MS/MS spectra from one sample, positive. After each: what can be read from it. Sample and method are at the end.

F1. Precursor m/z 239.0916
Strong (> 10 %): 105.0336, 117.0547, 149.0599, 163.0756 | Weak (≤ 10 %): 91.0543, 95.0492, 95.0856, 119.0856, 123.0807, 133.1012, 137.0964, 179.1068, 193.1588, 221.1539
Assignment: Main product ions: 163.0756 C10H11O2+, 149.0599 C9H9O2+, 117.0547 C5H9O3+, 105.0336 C7H5O+. C12H15O5+; most likely C12H14O5 as [M+H]+. No structure assigned. Confidence 0.99. tR 7.6 min.

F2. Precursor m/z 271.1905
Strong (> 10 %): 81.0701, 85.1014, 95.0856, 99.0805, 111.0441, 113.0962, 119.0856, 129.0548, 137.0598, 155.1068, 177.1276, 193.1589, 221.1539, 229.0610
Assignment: C15H27O4+; most likely C15H26O4 as [M+H]+. No structure assigned. Confidence 0.85. tR 7.6 min.

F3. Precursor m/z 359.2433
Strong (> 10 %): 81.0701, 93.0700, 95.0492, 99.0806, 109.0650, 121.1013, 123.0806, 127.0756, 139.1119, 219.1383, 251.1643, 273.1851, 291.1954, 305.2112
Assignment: Fragment formulas: 291.1954 C18H27O3+, 273.1851 C18H25O2+, 123.0806 C8H11O+, 109.0650 C7H9O+. C19H35O6+; most likely C19H34O6 as [M+H]+. No structure assigned. Confidence 0.97. tR 7.6 min.

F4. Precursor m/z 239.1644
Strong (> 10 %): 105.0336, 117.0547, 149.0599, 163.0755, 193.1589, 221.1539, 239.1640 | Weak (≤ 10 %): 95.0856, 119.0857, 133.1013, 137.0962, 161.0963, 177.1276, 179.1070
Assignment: Peaks explained: 117.0547 C5H9O3+, 105.0336 C7H5O+. Ion formula C14H23O3+; adduct and structure open. Confidence 0.97. tR 7.6 min.

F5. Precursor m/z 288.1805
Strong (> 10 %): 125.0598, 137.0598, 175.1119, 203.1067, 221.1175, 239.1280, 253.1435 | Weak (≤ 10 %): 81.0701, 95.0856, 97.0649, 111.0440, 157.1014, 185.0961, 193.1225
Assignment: Assigned ions: 253.1435 C14H21O4+, 239.1280 C13H19O4+, 221.1175 C13H17O3+, 203.1067 C13H15O2+, 175.1119 C12H15O+, 137.0598 C8H9O2+. C14H26NO5+; most likely C14H22O5 as [M+NH4]+. No structure assigned. Confidence 0.99. tR 7.6 min.

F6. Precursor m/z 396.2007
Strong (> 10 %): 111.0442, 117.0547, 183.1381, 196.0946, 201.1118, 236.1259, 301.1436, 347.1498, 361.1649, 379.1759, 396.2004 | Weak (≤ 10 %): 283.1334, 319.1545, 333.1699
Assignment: Fragments: 379.1759 C20H27O7+, 361.1649 C20H25O6+, 183.1381 C11H19O2+, 117.0547 C5H9O3+. C20H30NO7+; most likely C20H26O7 as [M+NH4]+. No structure assigned. Confidence 0.93. tR 7.6 min.

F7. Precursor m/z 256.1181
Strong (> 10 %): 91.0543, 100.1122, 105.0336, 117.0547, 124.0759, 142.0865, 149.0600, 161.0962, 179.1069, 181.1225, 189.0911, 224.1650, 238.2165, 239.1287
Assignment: Fragment formulas: 149.0600 C9H9O2+, 117.0547 C5H9O3+, 105.0336 C7H5O+. Ion formula C12H18NO5+; adduct and structure open. Confidence 0.97. tR 7.6 min.

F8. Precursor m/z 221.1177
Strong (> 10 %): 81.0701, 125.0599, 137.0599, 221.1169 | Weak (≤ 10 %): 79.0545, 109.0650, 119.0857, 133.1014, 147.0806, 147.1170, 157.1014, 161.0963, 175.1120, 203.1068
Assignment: Main product ions: 137.0599 C8H9O2+, 81.0701 C6H9+. Ion formula C13H17O3+; adduct and structure open. Confidence 1.00. Co-elutes with F5, which gives this ion as a fragment: possibly formed in the source. tR 7.6 min.

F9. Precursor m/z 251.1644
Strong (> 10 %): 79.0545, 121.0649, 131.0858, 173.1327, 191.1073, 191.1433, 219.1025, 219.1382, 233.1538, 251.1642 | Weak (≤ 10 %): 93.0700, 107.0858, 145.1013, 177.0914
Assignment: Fragment formulas: 191.1433 C13H19O+, 121.0649 C8H9O+. Ion formula C15H23O3+; adduct and structure open. Confidence 1.00. tR 7.7 min.

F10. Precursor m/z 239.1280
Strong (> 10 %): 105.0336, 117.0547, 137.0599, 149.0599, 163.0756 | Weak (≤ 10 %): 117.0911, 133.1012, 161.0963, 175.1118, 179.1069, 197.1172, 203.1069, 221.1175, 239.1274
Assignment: Fragment formulas: 163.0756 C10H11O2+, 149.0599 C9H9O2+, 105.0336 C7H5O+. Ion formula C13H19O4+; adduct and structure open. Confidence 1.00. tR 7.6 min.

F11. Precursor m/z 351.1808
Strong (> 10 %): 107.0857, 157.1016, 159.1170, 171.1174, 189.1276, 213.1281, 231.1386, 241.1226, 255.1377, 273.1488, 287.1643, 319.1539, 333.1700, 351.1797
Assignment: Fragment formulas: 333.1700 C19H25O5+, 319.1539 C18H23O5+, 287.1643 C18H23O3+, 273.1488 C17H21O3+, 231.1386 C15H19O2+, 157.1016 C12H13+. Ion formula C19H27O6+; adduct and structure open. Confidence 1.00. tR 7.7 min.

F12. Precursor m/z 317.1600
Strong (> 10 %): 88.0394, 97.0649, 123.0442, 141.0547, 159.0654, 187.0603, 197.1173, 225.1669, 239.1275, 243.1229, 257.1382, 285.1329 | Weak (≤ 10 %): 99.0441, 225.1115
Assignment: Peaks explained: 243.1229 C12H19O5+, 187.0603 C8H11O5+, 141.0547 C7H9O3+. Ion formula C15H25O7+; adduct and structure open. Confidence 0.99. tR 7.7 min.

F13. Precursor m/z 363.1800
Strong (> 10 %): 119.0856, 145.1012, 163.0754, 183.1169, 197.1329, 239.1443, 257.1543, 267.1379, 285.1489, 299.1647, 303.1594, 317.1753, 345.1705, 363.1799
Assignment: Fragment formulas: 345.1705 C20H25O5+, 285.1489 C18H21O3+. Ion formula C20H27O6+; adduct and structure open. Confidence 1.00. tR 7.8 min.

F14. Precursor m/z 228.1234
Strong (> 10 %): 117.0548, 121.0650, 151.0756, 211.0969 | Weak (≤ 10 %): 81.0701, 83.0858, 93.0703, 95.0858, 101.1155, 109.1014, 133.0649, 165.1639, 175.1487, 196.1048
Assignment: Fragments: 151.0756 C9H11O2+, 117.0548 C5H9O3+. Ion formula C11H18NO4+; adduct and structure open. Confidence 1.00. tR 7.6 min.

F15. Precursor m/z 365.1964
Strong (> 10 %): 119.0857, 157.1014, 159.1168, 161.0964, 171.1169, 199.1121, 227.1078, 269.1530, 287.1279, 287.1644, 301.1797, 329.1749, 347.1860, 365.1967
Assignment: Peaks explained: 347.1860 C20H27O5+, 287.1644 C18H23O3+. Ion formula C20H29O6+; adduct and structure open. Confidence 1.00. tR 7.6 min.

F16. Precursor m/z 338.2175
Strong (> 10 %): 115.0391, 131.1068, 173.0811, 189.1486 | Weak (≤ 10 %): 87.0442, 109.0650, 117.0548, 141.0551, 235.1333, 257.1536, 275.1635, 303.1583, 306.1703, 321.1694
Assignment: Fragment formulas: 189.1486 C10H21O3+, 173.0811 C8H13O4+, 131.1068 C7H15O2+, 117.0548 C5H9O3+, 115.0391 C5H7O3+, 87.0442 C4H7O2+. C15H32NO7+; most likely C15H28O7 as [M+NH4]+. No structure assigned. Confidence 0.97. tR 7.6 min.

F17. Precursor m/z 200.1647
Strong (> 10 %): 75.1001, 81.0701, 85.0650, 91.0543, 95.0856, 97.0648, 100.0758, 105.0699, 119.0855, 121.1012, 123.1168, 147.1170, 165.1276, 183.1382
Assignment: Main product ions: 183.1382 C11H19O2+, 165.1276 C11H17O+, 147.1170 C11H15+, 95.0856 C7H11+, 85.0650 C5H9O+, 81.0701 C6H9+. Ion formula C11H22NO2+; adduct and structure open. Confidence 0.96. tR 7.7 min.

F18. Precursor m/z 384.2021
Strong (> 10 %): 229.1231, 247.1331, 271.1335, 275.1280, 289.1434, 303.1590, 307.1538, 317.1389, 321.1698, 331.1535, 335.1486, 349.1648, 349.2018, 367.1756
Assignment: Fragments: 349.1648 C19H25O6+, 289.1434 C17H21O4+. C19H30NO7+; most likely C19H26O7 as [M+NH4]+. No structure assigned. Confidence 0.98. tR 7.7 min.

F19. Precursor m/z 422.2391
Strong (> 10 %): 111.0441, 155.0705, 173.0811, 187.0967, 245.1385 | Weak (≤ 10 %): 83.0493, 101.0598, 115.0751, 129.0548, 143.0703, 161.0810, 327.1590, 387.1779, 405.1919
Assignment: Main product ions: 187.0967 C9H15O4+, 173.0811 C8H13O4+, 155.0705 C8H11O3+. C19H36NO9+; most likely C19H32O9 as [M+NH4]+. No structure assigned. Confidence 0.97. tR 7.8 min.

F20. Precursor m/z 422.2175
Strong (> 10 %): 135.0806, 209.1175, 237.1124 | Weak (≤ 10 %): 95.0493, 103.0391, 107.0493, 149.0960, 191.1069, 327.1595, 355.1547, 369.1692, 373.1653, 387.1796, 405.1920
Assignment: Fragment formulas: 237.1124 C13H17O4+, 209.1175 C12H17O3+, 135.0806 C9H11O+, 107.0493 C7H7O+. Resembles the [M+NH4]+ spectrum of Bisphenol A (2,3-dihydroxypropyl) glycidyl ether (CC(C)(c1ccc(OCC(O)CO)cc1)c1ccc(OCC2CO2)cc1, m/z 376.2118); the precursor differs by +CH2O2. So [M+NH4]+ of C22H28O7. The link is tentative. tR 7.7 min.

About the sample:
Source given for the study: environmental samples
Acquired on: Q Exactive
Study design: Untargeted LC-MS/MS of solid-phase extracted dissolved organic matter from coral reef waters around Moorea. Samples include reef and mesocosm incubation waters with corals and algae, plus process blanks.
Setting: coral reef, Moorea
Material: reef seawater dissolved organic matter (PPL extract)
Extract: solid-phase extraction (PPL)
Data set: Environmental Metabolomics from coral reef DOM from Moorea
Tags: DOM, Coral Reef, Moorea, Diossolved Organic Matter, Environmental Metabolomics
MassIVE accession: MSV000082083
